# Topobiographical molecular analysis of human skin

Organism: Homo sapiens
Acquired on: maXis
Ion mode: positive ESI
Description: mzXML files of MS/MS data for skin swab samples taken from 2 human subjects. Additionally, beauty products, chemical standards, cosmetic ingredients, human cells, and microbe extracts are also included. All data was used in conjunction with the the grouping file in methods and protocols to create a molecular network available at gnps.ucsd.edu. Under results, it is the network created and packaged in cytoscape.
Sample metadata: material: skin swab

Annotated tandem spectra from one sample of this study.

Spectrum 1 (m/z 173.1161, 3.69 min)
93.068	13	C7H9+ (C2H8O3 lost)
95.084	20	C7H11+ (C2H6O3 lost)
101.059	10	C5H9O2+ (C4H8O lost)
109.101	20	C8H13+ (CH2O2 + H2O lost)
110.106	6
113.060	7	C6H9O2+ (C3H8O lost)
119.085	19	C9H11+ (3 H2O lost)
127.109	10	C8H15O+ (CH2O2 lost)
137.096	43	C9H13O+ (2 H2O lost)
138.095	7
142.058	7
155.106	100	C9H15O2+ (H2O lost)
156.110	25
171.098	6
What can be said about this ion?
Likely formula C9H16O3 ([M+H]+, ion C9H17O3+). (p = 0.92).
Candidates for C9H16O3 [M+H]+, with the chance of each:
- 4-oxononanoic acid, CCCCCC(=O)CCC(=O)O: 0.19
- 6-(2-hydroxybutyl)oxan-2-one, CCC(O)CC1CCCC(=O)O1: 0.06
- other: 0.75

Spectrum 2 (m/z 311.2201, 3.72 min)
127.112	22	C8H15O+
155.106	56	C9H15O2+
165.088	16
175.147	19	C13H19+
189.124	28
193.158	60	C13H21O+
207.136	24	C13H19O2+
209.117	84	C12H17O3+
211.168	100	C13H23O2+
212.168	24
275.199	49	C18H27O2+ (2 H2O lost)
276.199	17
293.209	39	C18H29O3+ (H2O lost)
295.186	37	C17H27O4+ (CH4 lost)
Identity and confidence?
Composition C18H31O4+; not identified further. (p = 0.99)

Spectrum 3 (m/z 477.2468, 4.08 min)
105.035	43	C7H5O+
117.091	17	C6H13O2+
121.100	8	C9H13+
163.075	100	C10H11O2+
164.076	9
213.112	11	C11H17O4+
239.127	54	C13H19O4+
240.132	17
249.139	10
261.105	14
273.107	9
457.244	8
458.266	9
477.241	7	C26H37O8+ precursor
Annotation?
Likely formula C13H18O4 ([2M+H]+, ion C26H37O8+). This ion alone may not settle the call. (p = 0.90)

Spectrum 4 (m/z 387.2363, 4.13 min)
101.060	8	C5H9O2+
125.097	25	C8H13O+
133.102	11	C10H13+
171.102	25	C9H15O3+
187.095	9	C9H15O4+
189.116	24
227.128	16	C12H19O4+
236.095	9
245.136	10	C12H21O5+
313.208	9
351.125	9
353.197	12	C19H29O6+ (CH6O lost)
369.225	16	C20H33O6+ (H2O lost)
387.237	100	C20H35O7+ precursor
What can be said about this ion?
Composition C20H35O7+; not identified further. This ion alone may not settle the call. (p = 0.97)

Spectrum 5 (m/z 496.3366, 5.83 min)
104.106	19	C5H14NO+
125.000	7	C2H6O4P+
166.062	2	C5H13NO3P+
184.072	25	C5H15NO4P+
185.078	2
261.108	3
309.139	2
337.099	2
345.205	2	C14H34O7P+
349.236	2	C21H33O4+
478.324	7	C24H49NO6P+ (H2O lost)
479.332	2
493.281	2
496.339	100	C24H51NO7P+ precursor
Identity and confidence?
Composition C24H51NO7P+; not identified further. (p = 0.98)

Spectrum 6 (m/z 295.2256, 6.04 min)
107.050	15	C7H7O+
121.101	27	C9H13+
133.102	14	C10H13+
135.116	33	C10H15+
141.092	14
149.132	19	C11H17+
159.116	13	C12H15+
161.131	22	C12H17+
179.142	100	C12H19O+
180.143	34
221.153	17	C14H21O2+ (C4H10O lost)
235.169	15	C15H23O2+ (C3H8O lost)
277.216	100	C18H29O2+ (H2O lost)
278.220	24
Best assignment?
Composition C18H31O3+; not identified further. (p = 1.00)

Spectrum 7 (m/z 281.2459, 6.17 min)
107.084	32	C8H11+
109.100	35	C8H13+
121.100	43	C9H13+
123.116	37	C9H15+
133.100	36	C10H13+
137.131	34	C10H17+
151.111	39	C10H15O+
153.130	29
161.131	32
163.148	29	C12H19+
179.142	42	C12H19O+
189.162	34
245.224	100	C18H29+ (2 H2O lost)
263.236	71	C18H31O+ (H2O lost)
Annotation?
Composition C18H33O2+; not identified further. (p = 0.96)

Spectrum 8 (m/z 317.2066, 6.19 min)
105.033	22	C7H5O+
106.040	6
111.115	6	C8H15+
119.083	7
141.129	9
149.059	71	C9H9O2+
150.062	7
175.146	7
177.084	6
245.224	6
246.230	6
263.237	9
264.235	8
317.208	100	C18H30NaO3+ precursor
Annotation?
Composition C18H30NaO3+; not identified further. This ion alone may not settle the call. (p = 0.90)

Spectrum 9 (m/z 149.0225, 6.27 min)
93.032	3	C6H5O+ (C2O2 lost)
105.033	12	C7H5O+ (CO2 lost)
121.026	14	C7H5O2+ (CO lost)
122.035	3
147.111	3
149.023	100	C8H5O3+ precursor
What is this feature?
Composition C8H5O3+; not identified further. (p = 1.00)

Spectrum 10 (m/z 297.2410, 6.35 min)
95.085	13	C7H11+
109.101	28	C8H13+
123.116	36	C9H15+
127.111	34	C8H15O+
137.131	14	C10H17+
153.126	12	C10H17O+
169.121	100	C10H17O2+
170.124	19
209.152	12	C13H21O2+ (C5H12O lost)
243.208	12	C18H27+ (3 H2O lost)
251.235	21	C17H31O+ (CH2O2 lost)
261.220	15	C18H29O+ (2 H2O lost)
279.231	91	C18H31O2+ (H2O lost)
280.233	17
Which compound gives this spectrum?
Composition C18H33O3+; not identified further. (p = 1.00)

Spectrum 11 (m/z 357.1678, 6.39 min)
91.052	7
105.033	32	C7H5O+
105.089	5	C5H13O2+
119.049	18	C8H7O+
120.052	4
139.037	3
163.075	100	C10H11O2+
177.090	39	C11H13O2+
178.092	12
183.138	8	C11H19O2+
279.229	7
319.219	4
338.337	4
355.282	4
Which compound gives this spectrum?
Likely formula C21H24O5 ([M+H]+, ion C21H25O5+). Likely class: Benzene and substituted derivatives. (p = 0.94)

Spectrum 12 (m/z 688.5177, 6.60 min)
133.086	7	C6H13O3+
177.112	9	C8H17O4+
221.140	6
265.163	3	C12H25O6+
301.270	3	C18H37O3+
309.193	3
315.288	4	C19H39O3+
353.214	3	C16H33O8+
503.299	4	C22H47O12+
671.493	20	C34H71O12+ (NH3 lost)
672.498	8
685.509	7
686.519	3
688.521	100
What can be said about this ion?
Composition C34H74NO12+; not identified further. Likely class: Organooxygen compounds. (p = 0.92)

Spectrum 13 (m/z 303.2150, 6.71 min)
107.070	4
117.018	4
125.884	3
145.085	100	C7H13O3+
146.086	10
173.081	3
191.091	4
201.151	11
Best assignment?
Likely formula C16H30O5 ([M+H]+, ion C16H31O5+). (p = 0.94).
Candidates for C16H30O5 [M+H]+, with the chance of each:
- dibutyl 2-butoxybutanedioate, CCCCOC(=O)CC(OCCCC)C(=O)OCCCC: 0.50
- bis(2-methylpropyl) 2-(2-methylpropoxy)butanedioate, CC(C)COC(=O)CC(OCC(C)C)C(=O)OCC(C)C: 0.15
- other: 0.35

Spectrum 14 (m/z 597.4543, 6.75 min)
117.091	11	C6H13O2+
133.086	54	C6H13O3+
177.111	50	C8H17O4+
221.137	37	C10H21O5+
265.163	22	C12H25O6+
271.262	27	C17H35O2+
309.189	15	C14H29O7+
315.288	43	C19H39O3+
359.313	11	C21H43O4+
371.220	21
372.225	11
415.252	57	C18H39O10+
416.254	23
597.458	100	C31H65O10+ precursor
Identity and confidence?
Likely formula C31H64O10 ([M+H]+, ion C31H65O10+). (p = 0.92).
Candidates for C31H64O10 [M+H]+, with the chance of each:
- CCCCCCCCCCCCCOCCOCCOCCOCCOCCOCCOCCOCCOCCO: 0.16
- CC(C)CCCCCCCCCCOCCOCCOCCOCCOCCOCCOCCOCCOCCO: 0.05
- other: 0.79

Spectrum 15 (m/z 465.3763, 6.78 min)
133.085	69
134.088	5
177.111	44
178.118	7
183.209	11	C13H27+
184.211	7
195.121	10	C8H19O5+
221.136	6
239.148	11	C10H23O6+
265.165	5	C12H25O6+
283.174	100	C12H27O7+
284.177	16
315.288	5	C19H39O3+
465.378	55	C25H53O7+ precursor
Identity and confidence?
Likely formula C25H52O7 ([M+H]+, ion C25H53O7+). (p = 0.95).
Candidates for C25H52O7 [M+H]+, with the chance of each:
- CCCCCCCCCCCCCOCCOCCOCCOCCOCCOCCO: 0.21
- CC(C)CCCCCCCCCCOCCOCCOCCOCCOCCOCCO: 0.12
- other: 0.67

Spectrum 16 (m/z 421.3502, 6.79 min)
127.149	8	C9H19+
133.086	41
134.087	3
151.096	7	C6H15O4+
177.111	18
183.209	6	C13H27+
195.123	12	C8H19O5+
221.137	6
239.148	100	C10H23O6+
240.151	28
271.263	6	C17H35O2+
315.284	4
333.296	3
421.351	30	C23H49O6+ precursor
Annotation?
Likely formula C23H48O6 ([M+H]+, ion C23H49O6+). (p = 0.92).
Candidates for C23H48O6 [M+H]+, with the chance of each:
- 2-[2-[2-[2-(2-tridecoxyethoxy)ethoxy]ethoxy]ethoxy]ethanol, CCCCCCCCCCCCCOCCOCCOCCOCCOCCO: 0.46
- CC(C)CC(C)CC(C)CC(C)COCCOCCOCCOCCOCCO: 0.04
- CC(C)CC(C)CCCC(C)CCOCCOCCOCCOCCOCCO: 0.03
- other: 0.47

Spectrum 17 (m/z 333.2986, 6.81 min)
105.033	29
107.068	5
113.131	10	C8H17+
133.085	29
141.163	12	C10H21+
149.059	67
150.060	7
151.049	5
151.096	100	C6H15O4+
152.100	8
153.106	8
183.207	8
261.179	5
333.298	8	C19H41O4+ precursor
Which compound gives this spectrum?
Likely formula C19H40O4 ([M+H]+, ion C19H41O4+). (p = 0.92).
Candidates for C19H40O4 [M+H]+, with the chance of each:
- 2-[2-(2-tridecoxyethoxy)ethoxy]ethanol, CCCCCCCCCCCCCOCCOCCOCCO: 0.18
- 2-[2-[2-(11-methyldodecoxy)ethoxy]ethoxy]ethanol, CC(C)CCCCCCCCCCOCCOCCOCCO: 0.06
- other: 0.76

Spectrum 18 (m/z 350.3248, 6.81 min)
89.060	4
113.131	5	C8H17+
127.148	4	C9H19+
133.086	15
141.161	5	C10H21+
151.095	100	C6H15O4+
152.101	10
183.209	6	C13H27+
271.260	5	C17H35O2+ (C2H9NO2 lost)
333.299	44	C19H41O4+ (NH3 lost)
334.301	15
Annotation?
Likely formula C19H40O4 ([M+NH4]+, ion C19H44NO4+). (p = 0.96).
Candidates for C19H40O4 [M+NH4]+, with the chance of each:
- 2-[2-(2-tridecoxyethoxy)ethoxy]ethanol, CCCCCCCCCCCCCOCCOCCOCCO: 0.10
- 2-[2-[2-(11-methyldodecoxy)ethoxy]ethoxy]ethanol, CC(C)CCCCCCCCCCOCCOCCOCCO: 0.04
- other: 0.86

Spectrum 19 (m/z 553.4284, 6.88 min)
133.085	63	C6H13O3+
134.092	16
177.112	48	C8H17O4+
183.210	29	C13H27+
221.138	15	C10H21O5+
222.148	14
265.164	16	C12H25O6+
271.262	14	C17H35O2+
309.193	13	C14H29O7+
315.289	12	C19H39O3+
327.199	18	C14H31O8+
371.228	100	C16H35O9+
372.232	17
553.428	83	C29H61O9+ precursor
Identity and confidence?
Likely formula C29H60O9 ([M+H]+, ion C29H61O9+). (p = 0.92).
Candidates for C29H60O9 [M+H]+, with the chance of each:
- CCCCCCCCCCCCCOCCOCCOCCOCCOCCOCCOCCOCCO: 0.36
- CC(C)CCCCCCCCCCOCCOCCOCCOCCOCCOCCOCCOCCO: 0.05
- other: 0.59

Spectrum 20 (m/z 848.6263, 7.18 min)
97.100	1	C7H13+
111.115	1	C8H15+
133.086	2	C6H13O3+
177.110	1	C8H17O4+
221.138	2	C10H21O5+
265.161	1	C12H25O6+
285.282	1
329.303	1	C20H41O3+
330.313	1	C23H40N+
831.601	6	C42H87O15+ (NH3 lost)
832.602	3	C41H86NO15+ (CH4 lost)
833.606	1
834.611	1
848.631	100	C42H90NO15+ precursor
Annotation?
Composition C42H90NO15+; not identified further. Likely class: Organooxygen compounds. (p = 0.99)

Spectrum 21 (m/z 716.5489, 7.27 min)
133.086	6	C6H13O3+
177.110	2	C8H17O4+
221.136	2	C10H21O5+
283.176	2
285.276	4	C18H37O2+
309.191	2
329.303	2	C20H41O3+
353.218	1
485.291	1
503.304	1	C22H47O12+
699.525	15	C36H75O12+ (NH3 lost)
700.532	7
701.533	3
716.552	100	C36H78NO12+ precursor
Annotation?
Likely formula C36H74O12 ([M+NH4]+, ion C36H78NO12+). (p = 0.95).
Candidates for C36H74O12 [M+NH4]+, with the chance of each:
- CCCCCCCCCCCCCCOCCOCCOCCOCCOCCOCCOCCOCCOCCOCCOCCO: 0.52
- other: 0.48

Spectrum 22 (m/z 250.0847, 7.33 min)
105.033	9	C7H5O+
128.050	7	C9H6N+
147.042	11	C9H7O2+
151.052	12	C12H7+ (C4H5NO2 lost)
176.060	16
179.084	8	C14H11+ (C2HNO2 lost)
203.072	28
204.081	29	C15H10N+ (CH2O2 lost)
205.076	9
206.100	8
232.074	100	C16H10NO+ (H2O lost)
233.083	18
234.084	8
250.085	16	C16H12NO2+ precursor
Identity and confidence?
Likely formula C16H11NO2 ([M+H]+, ion C16H12NO2+). (p = 0.94).
Candidates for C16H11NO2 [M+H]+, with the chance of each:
- 2-Cyano-3,3-diphenylacrylic acid, N#CC(C(=O)O)=C(c1ccccc1)c1ccccc1: 0.18
- O=C1C(=CNc2ccccc2)C(=O)c2ccccc21 (in silico): 0.04
- other: 0.78

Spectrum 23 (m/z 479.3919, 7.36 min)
133.084	100
141.163	9	C10H21+
151.097	11	C6H15O4+
177.111	60
221.136	10
239.145	15	C10H23O6+
241.248	15	C16H33O+
283.175	69	C12H27O7+
284.179	21
285.277	47	C18H37O2+
329.301	18	C20H41O3+
391.348	12
477.349	10
479.391	78	C26H55O7+ precursor
Which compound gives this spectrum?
Likely formula C26H54O7 ([M+H]+, ion C26H55O7+). Likely class: Organooxygen compounds. (p = 0.90).
Candidates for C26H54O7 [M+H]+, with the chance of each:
- 3,6,9,12,15,18-Hexaoxadotriacontan-1-ol, CCCCCCCCCCCCCCOCCOCCOCCOCCOCCOCCO: 0.27
- other: 0.73

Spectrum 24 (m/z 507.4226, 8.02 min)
117.089	7	C6H13O2+
133.085	34
177.110	20
178.110	8
221.143	17
239.145	10	C10H23O6+
283.174	42	C12H27O7+
313.309	17	C20H41O2+
357.335	18	C22H45O3+
427.338	100	C25H47O5+ (C3H12O2 lost)
428.343	31
463.404	9
505.338	10
507.422	44	C28H59O7+ precursor
Annotation?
Composition C28H59O7+; not identified further. This ion alone may not settle the call. (p = 0.91)

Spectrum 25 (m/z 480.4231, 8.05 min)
133.086	20
141.164	3
177.112	8
195.120	6	C8H19O5+
239.147	26	C10H23O6+
240.153	5
269.279	6
313.309	8
357.331	6
419.371	4
463.399	100	C26H55O6+ (NH3 lost)
464.400	25
465.401	8
480.424	5	C26H58NO6+ precursor
Best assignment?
Likely formula C26H54O6 ([M+NH4]+, ion C26H58NO6+). (p = 0.94).
Candidates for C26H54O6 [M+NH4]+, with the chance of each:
- 2-[2-[2-[2-(2-hexadecoxyethoxy)ethoxy]ethoxy]ethoxy]ethanol, CCCCCCCCCCCCCCCCOCCOCCOCCOCCOCCO: 0.46
- other: 0.54

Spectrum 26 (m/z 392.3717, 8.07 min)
107.069	3
133.085	25
151.096	100	C6H15O4+
152.100	6
225.255	5
313.308	6	C20H41O2+ (C2H9NO2 lost)
375.347	75	C22H47O4+ (NH3 lost)
376.349	22
Best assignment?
Likely formula C22H46O4 ([M+NH4]+, ion C22H50NO4+). (p = 0.98).
Candidates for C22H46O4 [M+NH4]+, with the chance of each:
- 2-[2-(2-hexadecoxyethoxy)ethoxy]ethanol, CCCCCCCCCCCCCCCCOCCOCCOCCO: 0.29
- 2-[2-[2-(2-hexyldecoxy)ethoxy]ethoxy]ethanol, CCCCCCCCC(CCCCCC)COCCOCCOCCO: 0.12
- other: 0.59

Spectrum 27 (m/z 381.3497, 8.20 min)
105.070	6	C8H9+
117.069	5	C9H9+
131.084	4	C10H11+
133.101	8	C10H13+
145.101	12	C11H13+
147.116	6	C11H15+
159.116	11	C12H15+
173.131	6	C13H17+
199.147	4	C15H19+
213.164	5	C16H21+
241.191	5	C18H25+
255.209	6	C19H27+
275.272	5	C20H35+
381.351	100	C28H45+ precursor
What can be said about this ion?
Composition C28H45+; not identified further. (p = 0.95)

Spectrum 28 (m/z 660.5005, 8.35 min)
125.096	25	C8H13O+
171.097	24
227.126	56	C12H19O4+
309.279	30	C20H37O2+
313.272	20	C19H37O3+
369.228	99
387.238	100	C20H35O7+
388.239	35
455.370	63	C27H51O5+
467.374	24	C28H51O5+
483.368	52	C28H51O6+
625.465	92	C36H65O8+ (H2O + NH3 lost)
626.467	44
643.483	24
What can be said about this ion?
Composition C36H70NO9+; not identified further. (p = 0.94)

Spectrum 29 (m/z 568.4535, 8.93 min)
111.080	6	C7H11O+
125.094	5	C8H13O+
139.113	8	C9H15O+
151.114	10
153.089	7	C9H13O2+
165.089	7	C10H13O2+
167.107	9	C10H15O2+
183.101	32	C10H15O3+
195.101	10	C11H15O3+
213.113	12	C11H17O4+
277.179	23	C17H25O3+
279.196	5
295.190	100	C17H27O4+
296.194	17
What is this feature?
Likely formula C33H58O6 ([M+NH4]+, ion C33H62NO6+). (p = 0.91)

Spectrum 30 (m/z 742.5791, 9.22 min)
121.100	8	C9H13+
250.253	15	C17H32N+
262.252	71	C18H32N+
263.256	20
532.510	10	C35H66NO2+
544.504	25	C36H66NO2+
562.520	81	C36H68NO3+
563.521	28
564.522	12
580.543	8	C40H70NO+
724.572	100	C42H78NO8+ (H2O lost)
725.574	47
726.573	16
742.589	9
What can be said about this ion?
Likely formula C42H79NO9 ([M+H]+, ion C42H80NO9+). (p = 0.95)

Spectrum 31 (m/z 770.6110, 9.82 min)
107.086	9	C8H11+
250.251	18	C17H32N+
262.251	100	C18H32N+
263.256	10
280.263	17	C18H34NO+
572.539	15	C38H70NO2+
590.552	58	C38H72NO3+
591.551	32	C42H71O+
592.553	11
752.602	94	C44H82NO8+ (H2O lost)
753.603	50
754.612	11
755.603	7
770.616	11	C44H84NO9+ precursor
Annotation?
Likely formula C44H83NO9 ([M+H]+, ion C44H84NO9+). (p = 0.94)
